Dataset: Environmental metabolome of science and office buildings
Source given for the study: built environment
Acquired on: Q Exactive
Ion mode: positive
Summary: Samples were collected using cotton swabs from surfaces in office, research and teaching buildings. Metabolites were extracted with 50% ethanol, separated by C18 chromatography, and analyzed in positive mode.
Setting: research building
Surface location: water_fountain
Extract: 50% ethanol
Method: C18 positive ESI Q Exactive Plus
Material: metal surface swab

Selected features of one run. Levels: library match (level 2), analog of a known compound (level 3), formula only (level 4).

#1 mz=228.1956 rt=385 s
55.054 17 C4H7+
67.054 26 C5H7+
69.070 21 C5H9+
81.070 44 C6H9+
83.085 48 C6H11+
93.070 16 C7H9+
95.085 100 C7H11+
97.101 34 C7H13+
100.112 41 C6H14N+
109.101 90 C8H13+
119.085 19 C9H11+
123.080 17 C8H11O+
133.101 21 C10H13+ loss of C3H13NO2
151.112 18 C10H15O+ loss of C3H11NO
163.964 26
175.148 68 C13H19+ loss of 2 H2O + NH3
193.158 38 C13H21O+ loss of H2O + NH3
228.197 19 C13H26NO2+ (precursor)
What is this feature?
Ion formula C13H26NO2+; adduct and structure open. Class: Fatty Acyls. Confidence 1.00.

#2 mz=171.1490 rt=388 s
55.054 3 C4H7+
72.044 30 C3H6NO+ loss of C6H13N
83.085 9 C6H11+ loss of C3H8N2O
84.044 13 C4H6NO+ loss of C5H13N
89.071 57 C3H9N2O+ loss of C6H10
107.086 2 C8H11+ loss of CH8N2O
109.101 2
125.096 2 C8H13O+ loss of CH6N2
130.050 24
148.018 3
148.977 5
153.091 3
171.149 100 C9H19N2O+ (precursor)
Best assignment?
Ion C9H19N2O+, likely [M+H]+ of C9H18N2O; structure open. Confidence 0.91.
Candidates for C9H18N2O [M+H]+, with the chance of each: 14% 3-Cyclohexyl-1,1-dimethylurea, CN(C)C(=O)NC1CCCCC1; 86% other

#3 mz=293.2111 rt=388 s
57.070 17 C4H9+
67.054 15 C5H7+
71.086 24 C5H11+
81.070 22 C6H9+
93.070 18 C7H9+
95.049 21 C6H7O+
95.086 22 C7H11+
97.065 15 C6H9O+
99.080 27 C6H11O+
105.070 16 C8H9+
107.085 19 C8H11+
121.101 17 C9H13+
123.080 18 C8H11O+
125.096 15 C8H13O+
149.096 21 C10H13O+
151.112 34 C10H15O+
275.200 39 C18H27O2+ loss of H2O
293.210 100 C18H29O3+ (precursor)
Annotation?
Ion formula C18H29O3+; adduct and structure open. Confidence 1.00.

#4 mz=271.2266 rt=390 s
57.034 50 C3H5O+
57.070 30 C4H9+
67.054 34 C5H7+
69.070 62 C5H9+
81.070 74 C6H9+
83.085 64 C6H11+
85.065 21 C5H9O+
95.085 100 C7H11+
97.101 67 C7H13+
109.101 84 C8H13+
111.117 41 C8H15+
121.101 42 C9H13+
123.117 35 C9H15+
133.101 22 C10H13+
135.116 28 C10H15+
217.195 47 C16H25+ loss of 3 H2O
235.206 28 C16H27O+ loss of 2 H2O
271.227 75 C16H31O3+ (precursor)
What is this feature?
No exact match. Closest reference: FA 18:2;O ([M+H]+ 297.2424), shifted by -26.0157 (-C2H2). That gives C16H30O3 ([M+H]+). Likely change: C2H2 fewer. The formula is firmer than the structure.

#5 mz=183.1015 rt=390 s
93.070 19 C7H9+ loss of C3H6O3
95.049 54 C6H7O+ loss of C4H8O2
95.085 25 C7H11+ loss of C3H4O3
97.065 22 C6H9O+ loss of C4H6O2
99.044 24 C5H7O2+ loss of C5H8O
113.964 25
118.967 38
119.085 16 C9H11+ loss of CH2O2 + H2O
123.044 100 C7H7O2+ loss of C3H8O
123.080 43 C8H11O+ loss of C2H4O2
125.060 49 C7H9O2+ loss of C3H6O
137.096 34 C9H13O+ loss of CH2O2
140.047 19 C7H8O3+•
141.983 35
143.034 19
155.070 36 C8H11O3+ loss of C2H4
165.091 59 C10H13O2+ loss of H2O
183.102 33 C10H15O3+ (precursor)
Best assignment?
Ion C10H15O3+, likely [M+H]+ of C10H14O3; structure open. Confidence 0.91.

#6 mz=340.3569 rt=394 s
71.049 8 C4H7O+
81.070 4 C6H9+
85.101 4 C6H13+
95.085 6 C7H11+
113.096 5 C7H13O+
155.143 100 C10H19O+
156.146 6
186.221 14 C12H28N+
340.357 48 C22H46NO+ (precursor)
What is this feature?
Ion formula C22H46NO+; adduct and structure open. Confidence 1.00.

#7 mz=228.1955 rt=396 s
55.055 17 C4H7+
67.054 28 C5H7+
69.070 24 C5H9+
81.070 46 C6H9+
83.085 43 C6H11+
95.085 100 C7H11+
97.101 38 C7H13+
100.112 41 C6H14N+
109.101 84 C8H13+
119.085 18 C9H11+
123.080 15 C8H11O+
133.101 20 C10H13+ loss of C3H13NO2
147.116 14 C11H15+ loss of C2H11NO2
163.965 27
175.148 61 C13H19+ loss of 2 H2O + NH3
186.981 14
193.158 37 C13H21O+ loss of H2O + NH3
228.198 14 C13H26NO2+ (precursor)
Identity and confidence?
Ion formula C13H26NO2+; adduct and structure open. Class: Fatty Acyls. Confidence 1.00.

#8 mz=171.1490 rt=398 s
55.054 3 C4H7+
72.044 29 C3H6NO+ loss of C6H13N
83.085 8 C6H11+ loss of C3H8N2O
84.044 14 C4H6NO+ loss of C5H13N
89.071 60 C3H9N2O+ loss of C6H10
107.085 2
125.096 2
130.050 26
148.018 3
148.977 4
153.091 3
171.149 100 C9H19N2O+ (precursor)
Which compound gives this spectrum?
Ion C9H19N2O+, likely [M+H]+ of C9H18N2O; structure open. Confidence 0.92.
Candidates for C9H18N2O [M+H]+, with the chance of each: 14% 3-Cyclohexyl-1,1-dimethylurea, CN(C)C(=O)NC1CCCCC1; 86% other

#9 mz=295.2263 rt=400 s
67.054 16 C5H7+
71.086 41 C5H11+
79.054 14 C6H7+
81.070 33 C6H9+
91.054 10 C7H7+
93.070 31 C7H9+
95.085 24 C7H11+
99.080 41 C6H11O+
107.085 24 C8H11+
109.101 13 C8H13+
121.101 33 C9H13+
133.101 14 C10H13+
135.117 33 C10H15+
149.132 13 C11H17+
151.111 14 C10H15O+
161.132 11 C12H17+
179.143 100 C12H19O+
277.216 52 C18H29O2+ loss of H2O
What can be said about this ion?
C18H30O3, seen as [M+H]+: FA 18:3;O.

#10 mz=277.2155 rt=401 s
67.054 24 C5H7+
71.086 43 C5H11+
79.054 26 C6H7+
81.070 38 C6H9+
93.070 61 C7H9+
95.085 33 C7H11+
99.080 32 C6H11O+
105.070 15 C8H9+
107.085 44 C8H11+
121.101 48 C9H13+
133.101 14 C10H13+
135.117 59 C10H15+
149.132 23 C11H17+
151.112 15 C10H15O+
161.132 14 C12H17+
179.143 62 C12H19O+ loss of C6H10O
235.169 59 C15H23O2+ loss of C3H6
277.216 100 C18H29O2+ (precursor)
Best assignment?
Ion formula C18H29O2+; adduct and structure open. Confidence 1.00.

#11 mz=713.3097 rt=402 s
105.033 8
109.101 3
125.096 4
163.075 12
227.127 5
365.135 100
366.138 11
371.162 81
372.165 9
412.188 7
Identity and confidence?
Not annotated.

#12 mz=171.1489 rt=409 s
55.054 3 C4H7+
69.070 2
72.044 31 C3H6NO+ loss of C6H13N
83.085 8 C6H11+ loss of C3H8N2O
84.044 12 C4H6NO+ loss of C5H13N
89.071 57 C3H9N2O+ loss of C6H10
107.086 2
109.101 2
125.096 2
130.050 26
148.018 2
148.977 3
153.091 3
171.149 100 C9H19N2O+ (precursor)
Identity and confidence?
Ion C9H19N2O+, likely [M+H]+ of C9H18N2O; structure open. Confidence 0.92.
Candidates for C9H18N2O [M+H]+, with the chance of each: 14% 3-Cyclohexyl-1,1-dimethylurea, CN(C)C(=O)NC1CCCCC1; 86% other

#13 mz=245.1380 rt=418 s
55.054 15 C4H7+
57.034 15 C3H5O+
67.054 12 C5H7+
81.070 7 C6H9+
83.085 24 C6H11+
93.070 6 C7H9+
97.101 78 C7H13+
107.085 20 C8H11+
109.101 5 C8H13+
125.096 100 C8H13O+
135.080 7 C9H11O+
143.106 7
153.091 7 C9H13O2+ loss of C3H8O3
171.101 13 C9H15O3+ loss of C3H6O2
189.112 91 C9H17O4+ loss of C3H4O
226.180 14
227.127 8
245.138 83 C12H21O5+ (precursor)
What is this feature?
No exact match. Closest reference: Diethyl 2-methyl-3-oxosuccinate, CCOC(=O)C(=O)C(C)C(=O)OCC ([M+H]+ 203.0914), shifted by +42.0470 (+C3H6). Formula C12H20O5, [M+H]+. Treat the relationship as a lead only.

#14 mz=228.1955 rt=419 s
55.054 19 C4H7+
67.054 36 C5H7+
69.070 21 C5H9+
81.070 49 C6H9+
83.085 57 C6H11+
95.085 100 C7H11+
97.101 43 C7H13+
100.112 38 C6H14N+
109.101 83 C8H13+
116.952 18
119.975 21
125.096 20 C8H13O+
133.101 23 C10H13+ loss of C3H13NO2
163.965 51
175.148 77 C13H19+ loss of 2 H2O + NH3
186.981 29
193.159 36 C13H21O+ loss of H2O + NH3
228.197 20 C13H26NO2+ (precursor)
What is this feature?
Ion formula C13H26NO2+; adduct and structure open. Class: Fatty Acyls. Confidence 1.00.

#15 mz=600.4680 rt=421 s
57.070 37 C4H9+
71.086 38 C5H11+
73.065 8 C4H9O+
85.101 30 C6H13+
87.044 7 C4H7O2+
89.060 100 C4H9O2+
97.101 6 C7H13+
99.117 9 C7H15+
111.117 6 C8H15+
117.091 8 C6H13O2+
130.086 6
133.086 66 C6H13O3+
177.112 26 C8H17O4+
257.247 5 C16H33O2+
301.272 6
415.253 7 C18H39O10+
583.441 16 C30H63O10+ loss of NH3
600.464 6 C30H66NO10+ (precursor)
Which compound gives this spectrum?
Ion formula C30H66NO10+; adduct and structure open. Confidence 1.00.

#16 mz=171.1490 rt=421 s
55.054 3 C4H7+
72.044 33 C3H6NO+ loss of C6H13N
83.085 8 C6H11+ loss of C3H8N2O
84.044 15 C4H6NO+ loss of C5H13N
89.071 63 C3H9N2O+ loss of C6H10
107.085 2
125.096 2
130.050 29
130.159 3
148.018 2
148.977 4
153.091 2
171.149 100 C9H19N2O+ (precursor)
Identity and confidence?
Ion C9H19N2O+, likely [M+H]+ of C9H18N2O; structure open. Confidence 0.92.
Candidates for C9H18N2O [M+H]+, with the chance of each: 14% 3-Cyclohexyl-1,1-dimethylurea, CN(C)C(=O)NC1CCCCC1; 86% other

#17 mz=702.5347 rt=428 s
57.070 41 C4H9+
69.070 6 C5H9+
71.085 44 C5H11+
73.065 8 C4H9O+
83.085 4 C6H11+
85.101 31 C6H13+
87.044 10 C4H7O2+
89.060 100 C4H9O2+
97.101 5 C7H13+
99.117 6 C7H15+
111.117 5 C8H15+
117.091 10 C6H13O2+
130.086 6
133.086 68 C6H13O3+
177.112 26 C8H17O4+
221.138 6 C10H21O5+
685.509 7 C35H73O12+ loss of NH3
702.534 9 C35H76NO12+ (precursor)
What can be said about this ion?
Ion C35H76NO12+, likely [M+NH4]+ of C35H72O12; structure open. Class: Organooxygen compounds. Confidence 0.95.
Candidates for C35H72O12 [M+NH4]+, with the chance of each: 30% CCCCCCCCCCCCCOCCOCCOCCOCCOCCOCCOCCOCCOCCOCCOCCO; 8% CC(C)CCCCCCCCCCOCCOCCOCCOCCOCCOCCOCCOCCOCCOCCOCCO; 62% other

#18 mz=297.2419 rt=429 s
67.054 44 C5H7+
69.070 49 C5H9+
81.070 78 C6H9+
83.085 67 C6H11+
93.070 49 C7H9+
95.085 81 C7H11+
97.101 32 C7H13+
107.085 59 C8H11+
109.101 44 C8H13+
121.101 97 C9H13+
135.117 79 C10H15+
149.132 31 C11H17+
167.143 32 C11H19O+
183.138 27 C11H19O2+
233.226 100 C17H29+ loss of CH2O2 + H2O
243.210 31 C18H27+ loss of 3 H2O
261.221 38 C18H29O+ loss of 2 H2O
279.232 54 C18H31O2+ loss of H2O
What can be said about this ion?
Ion formula C18H33O3+; adduct and structure open. Confidence 1.00.

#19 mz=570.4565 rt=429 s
57.070 48 C4H9+
69.070 6 C5H9+
71.086 49 C5H11+
83.085 5 C6H11+
85.101 35 C6H13+
87.044 6 C4H7O2+
89.060 100 C4H9O2+
97.101 6 C7H13+
99.117 6 C7H15+
117.091 5 C6H13O2+
130.086 6
133.086 72 C6H13O3+
177.112 27 C8H17O4+
221.138 6 C10H21O5+
315.289 5
371.227 13 C16H35O9+
553.431 23 C29H61O9+ loss of NH3
570.458 8 C29H64NO9+ (precursor)
Which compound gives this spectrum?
Ion formula C29H64NO9+; adduct and structure open. Class: Organooxygen compounds. Confidence 1.00.

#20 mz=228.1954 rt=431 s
67.054 29 C5H7+
81.070 44 C6H9+
83.085 49 C6H11+
95.085 100 C7H11+
97.101 39 C7H13+
100.112 39 C6H14N+
109.101 84 C8H13+
116.951 18
119.085 20 C9H11+
119.975 26
133.101 22 C10H13+ loss of C3H13NO2
134.962 19
142.991 18
163.965 60
175.148 79 C13H19+ loss of 2 H2O + NH3
186.981 43
193.158 37 C13H21O+ loss of H2O + NH3
228.196 22 C13H26NO2+ (precursor)
Identity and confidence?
Ion formula C13H26NO2+; adduct and structure open. Confidence 0.99.

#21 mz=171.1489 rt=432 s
55.054 2 C4H7+
72.044 29 C3H6NO+ loss of C6H13N
83.085 9 C6H11+ loss of C3H8N2O
84.044 14 C4H6NO+ loss of C5H13N
89.071 55 C3H9N2O+ loss of C6H10
107.086 2
109.101 2
130.050 24
130.159 2
148.977 4
153.091 2
171.149 100 C9H19N2O+ (precursor)
Identity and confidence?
Ion C9H19N2O+, likely [M+H]+ of C9H18N2O; structure open. Confidence 0.92.
Candidates for C9H18N2O [M+H]+, with the chance of each: 14% 3-Cyclohexyl-1,1-dimethylurea, CN(C)C(=O)NC1CCCCC1; 86% other

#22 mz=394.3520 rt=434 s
57.070 87 C4H9+
69.070 8 C5H9+
71.086 90 C5H11+
81.070 5 C6H9+
85.101 56 C6H13+
89.060 100
95.085 6 C7H11+
99.117 7 C7H15+
107.070 10 C4H11O3+
113.132 5 C8H17+
130.086 6
133.086 56
151.096 7 C6H15O4+
177.112 14
195.123 93 C8H19O5+
196.126 5
377.326 93 C21H45O5+ loss of NH3
378.329 14
What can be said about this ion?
Ion C21H48NO5+, likely [M+NH4]+ of C21H44O5; structure open. Class: Organooxygen compounds. Confidence 0.99.
Candidates for C21H44O5 [M+NH4]+, with the chance of each: 30% 2-[2-[2-(2-tridecoxyethoxy)ethoxy]ethoxy]ethanol, CCCCCCCCCCCCCOCCOCCOCCOCCO; 5% 2-[2-[2-[2-(11-methyldodecoxy)ethoxy]ethoxy]ethoxy]ethanol, CC(C)CCCCCCCCCCOCCOCCOCCOCCO; 65% other

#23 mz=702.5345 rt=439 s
57.070 34 C4H9+
69.070 4
71.086 36 C5H11+
73.065 7 C4H9O+
85.101 25 C6H13+
87.044 11 C4H7O2+
89.060 100 C4H9O2+
97.101 4 C7H13+
99.117 5 C7H15+
117.091 9 C6H13O2+
130.086 6
133.086 63 C6H13O3+
177.112 22 C8H17O4+
221.138 5 C10H21O5+
315.289 4 C19H39O3+
503.304 4 C22H47O12+
685.509 6 C35H73O12+ loss of NH3
702.533 5 C35H76NO12+ (precursor)
Identity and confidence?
Ion C35H76NO12+, likely [M+NH4]+ of C35H72O12; structure open. Class: Organooxygen compounds. Confidence 0.95.
Candidates for C35H72O12 [M+NH4]+, with the chance of each: 30% CCCCCCCCCCCCCOCCOCCOCCOCCOCCOCCOCCOCCOCCOCCOCCO; 8% CC(C)CCCCCCCCCCOCCOCCOCCOCCOCCOCCOCCOCCOCCOCCOCCO; 62% other

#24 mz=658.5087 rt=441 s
57.070 32 C4H9+
69.070 4
71.086 35 C5H11+
73.065 6 C4H9O+
85.101 24 C6H13+
87.044 9 C4H7O2+
89.060 100 C4H9O2+
99.117 5 C7H15+
113.132 4
117.091 8 C6H13O2+
130.086 6
133.086 67 C6H13O3+
177.112 24 C8H17O4+
221.138 5 C10H21O5+
315.289 4 C19H39O3+
459.279 7 C20H43O11+
641.483 8 C33H69O11+ loss of NH3
658.512 6 C33H72NO11+ (precursor)
Best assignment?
Ion formula C33H72NO11+; adduct and structure open. Class: Organooxygen compounds. Confidence 1.00.

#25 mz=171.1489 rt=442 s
55.054 2
72.044 32 C3H6NO+ loss of C6H13N
83.085 9 C6H11+ loss of C3H8N2O
84.044 14 C4H6NO+ loss of C5H13N
89.071 59 C3H9N2O+ loss of C6H10
107.085 2
125.096 2
130.050 25
130.159 2
148.018 2
148.977 4
153.091 2
171.149 100 C9H19N2O+ (precursor)
Annotation?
Ion C9H19N2O+, likely [M+H]+ of C9H18N2O; structure open. Confidence 0.92.
Candidates for C9H18N2O [M+H]+, with the chance of each: 14% 3-Cyclohexyl-1,1-dimethylurea, CN(C)C(=O)NC1CCCCC1; 86% other

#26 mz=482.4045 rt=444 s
57.070 39 C4H9+
69.070 4 C5H9+
71.086 42 C5H11+
83.085 4
85.101 29 C6H13+
89.060 100
97.101 4
99.117 5 C7H15+
113.132 4 C8H17+
130.086 6
133.086 67
177.112 24
195.123 3
239.148 4
271.263 3
283.175 37 C12H27O7+
465.378 32 C25H53O7+ loss of NH3
466.381 5
Best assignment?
Ion C25H56NO7+, likely [M+NH4]+ of C25H52O7; structure open. Class: Organooxygen compounds. Confidence 0.99.
Candidates for C25H52O7 [M+NH4]+, with the chance of each: 30% CCCCCCCCCCCCCOCCOCCOCCOCCOCCOCCO; 11% CC(C)CCCCCCCCCCOCCOCCOCCOCCOCCOCCO; 59% other

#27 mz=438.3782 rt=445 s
57.070 40 C4H9+
69.070 5 C5H9+
71.086 43 C5H11+
83.085 4
85.101 28 C6H13+
89.060 100
95.085 4
99.117 5 C7H15+
107.070 4
130.086 6
133.086 76
151.096 7 C6H15O4+
177.112 13
195.123 6 C8H19O5+
239.149 62 C10H23O6+
240.152 4
421.352 41 C23H49O6+ loss of NH3
422.356 7
Which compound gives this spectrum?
Ion C23H52NO6+, likely [M+NH4]+ of C23H48O6; structure open. Class: Organooxygen compounds. Confidence 0.99.
Candidates for C23H48O6 [M+NH4]+, with the chance of each: 30% 2-[2-[2-[2-(2-tridecoxyethoxy)ethoxy]ethoxy]ethoxy]ethanol, CCCCCCCCCCCCCOCCOCCOCCOCCOCCO; 70% other

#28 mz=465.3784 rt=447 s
57.070 36 C4H9+
67.054 3
69.070 4 C5H9+
71.086 39 C5H11+
81.070 4
83.085 4
85.101 25 C6H13+
89.060 100
95.085 4
99.117 4
107.070 4
109.101 4 C8H13+
130.086 7
133.086 56
177.112 14
180.989 7
239.148 5 C10H23O6+
283.175 14 C12H27O7+
Which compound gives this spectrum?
Ion C25H53O7+, likely [M+H]+ of C25H52O7; structure open. Class: Organooxygen compounds. Confidence 0.97.
Candidates for C25H52O7 [M+H]+, with the chance of each: 30% CCCCCCCCCCCCCOCCOCCOCCOCCOCCOCCO; 12% CC(C)CCCCCCCCCCOCCOCCOCCOCCOCCOCCO; 58% other

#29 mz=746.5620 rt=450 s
57.070 25 C4H9+
71.086 25 C5H11+
85.101 16 C6H13+
87.044 12 C4H7O2+
89.060 100 C4H9O2+
95.085 8 C7H11+
97.101 9 C7H13+
109.101 9 C8H13+
117.091 7 C6H13O2+
125.096 10 C8H13O+
130.086 8
133.086 63 C6H13O3+
177.112 23 C8H17O4+
189.112 7 C9H17O4+
227.127 16 C12H19O4+
333.203 8
547.332 7 C24H51O13+
559.320 8
Identity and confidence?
Ion C37H80NO13+, likely [M+NH4]+ of C37H76O13; structure open. Class: Organooxygen compounds. Confidence 0.93.
Candidates for C37H76O13 [M+NH4]+, with the chance of each: 30% CCCCCCCCCCCCCOCCOCCOCCOCCOCCOCCOCCOCCOCCOCCOCCOCCO; 6% CC(C)CCCCCCCCCCOCCOCCOCCOCCOCCOCCOCCOCCOCCOCCOCCOCCO; 64% other
